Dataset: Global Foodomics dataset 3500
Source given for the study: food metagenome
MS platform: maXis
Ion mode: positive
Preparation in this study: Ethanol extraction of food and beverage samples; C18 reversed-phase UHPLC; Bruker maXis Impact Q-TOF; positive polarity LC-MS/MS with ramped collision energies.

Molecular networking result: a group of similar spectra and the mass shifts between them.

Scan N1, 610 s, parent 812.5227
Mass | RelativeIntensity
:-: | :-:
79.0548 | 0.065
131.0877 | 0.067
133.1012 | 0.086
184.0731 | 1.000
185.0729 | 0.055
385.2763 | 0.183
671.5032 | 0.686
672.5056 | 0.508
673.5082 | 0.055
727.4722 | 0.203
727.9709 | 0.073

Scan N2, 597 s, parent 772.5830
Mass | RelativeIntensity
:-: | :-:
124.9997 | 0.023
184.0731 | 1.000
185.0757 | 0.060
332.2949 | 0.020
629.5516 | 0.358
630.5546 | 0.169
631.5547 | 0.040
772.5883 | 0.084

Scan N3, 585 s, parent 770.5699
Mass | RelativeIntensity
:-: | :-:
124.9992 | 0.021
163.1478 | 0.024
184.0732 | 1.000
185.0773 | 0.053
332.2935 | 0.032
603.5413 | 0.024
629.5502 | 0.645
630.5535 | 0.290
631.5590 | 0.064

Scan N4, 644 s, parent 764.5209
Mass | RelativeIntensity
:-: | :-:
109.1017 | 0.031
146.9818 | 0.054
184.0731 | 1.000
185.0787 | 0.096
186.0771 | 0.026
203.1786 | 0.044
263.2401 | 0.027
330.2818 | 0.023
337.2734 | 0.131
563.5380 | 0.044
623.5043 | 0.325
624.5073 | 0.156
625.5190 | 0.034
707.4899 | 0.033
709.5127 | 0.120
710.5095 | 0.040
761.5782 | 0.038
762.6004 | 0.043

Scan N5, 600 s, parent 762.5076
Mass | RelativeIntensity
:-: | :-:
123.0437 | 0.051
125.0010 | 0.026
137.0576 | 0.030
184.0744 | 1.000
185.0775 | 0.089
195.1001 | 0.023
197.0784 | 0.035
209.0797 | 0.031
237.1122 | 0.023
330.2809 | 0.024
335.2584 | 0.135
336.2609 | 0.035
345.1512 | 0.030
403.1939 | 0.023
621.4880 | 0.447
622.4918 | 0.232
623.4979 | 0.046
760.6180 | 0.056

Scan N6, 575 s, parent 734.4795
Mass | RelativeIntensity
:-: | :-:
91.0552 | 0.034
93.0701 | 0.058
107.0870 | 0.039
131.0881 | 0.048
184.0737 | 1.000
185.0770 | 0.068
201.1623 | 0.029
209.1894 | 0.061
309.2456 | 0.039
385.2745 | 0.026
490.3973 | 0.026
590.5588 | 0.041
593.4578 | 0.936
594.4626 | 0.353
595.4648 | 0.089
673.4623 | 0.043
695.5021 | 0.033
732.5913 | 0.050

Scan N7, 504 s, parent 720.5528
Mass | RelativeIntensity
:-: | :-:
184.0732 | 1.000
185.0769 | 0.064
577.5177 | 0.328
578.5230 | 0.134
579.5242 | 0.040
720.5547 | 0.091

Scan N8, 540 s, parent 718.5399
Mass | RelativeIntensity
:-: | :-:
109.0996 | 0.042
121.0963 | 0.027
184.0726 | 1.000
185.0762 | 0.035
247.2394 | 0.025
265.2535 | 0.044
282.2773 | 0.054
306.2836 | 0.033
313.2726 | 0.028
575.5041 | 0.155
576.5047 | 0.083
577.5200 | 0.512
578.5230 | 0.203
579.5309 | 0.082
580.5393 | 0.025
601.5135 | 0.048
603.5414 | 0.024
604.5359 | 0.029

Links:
N2 vs N7: delta m/z 52.0302, +C4H4
N7 vs N8: delta m/z 2.0129, +H2
N2 vs N3: delta m/z 2.0131, +H2
N3 vs N6: delta m/z 36.0904, +C2H12
N3 vs N4: delta m/z 6.0490, +H6
N1 vs N6: delta m/z 78.0432, +C6H6
N5 vs N6: delta m/z 28.0281, +C2H4

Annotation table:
N7: Lipid: PC 31:0 (C39H78NO8P, [M+H]+).
N2: Ion formula C43H83NO8P+; adduct and structure open.
N8: Ion formula C39H77NO8P+; adduct and structure open.
N3: Ion formula C43H81NO8P+; adduct and structure open. Likely class: Glycerophospholipids.
N6: Ion formula C41H69NO8P+; adduct and structure open. Likely class: Glycerophospholipids.
N4: Ion formula C43H75NO8P+; adduct and structure open. Likely class: Glycerophospholipids.
N1: Ion formula C47H75NO8P+; adduct and structure open. Likely class: Glycerophospholipids.
N5: Ion formula C43H73NO8P+; adduct and structure open. Likely class: Glycerophospholipids.
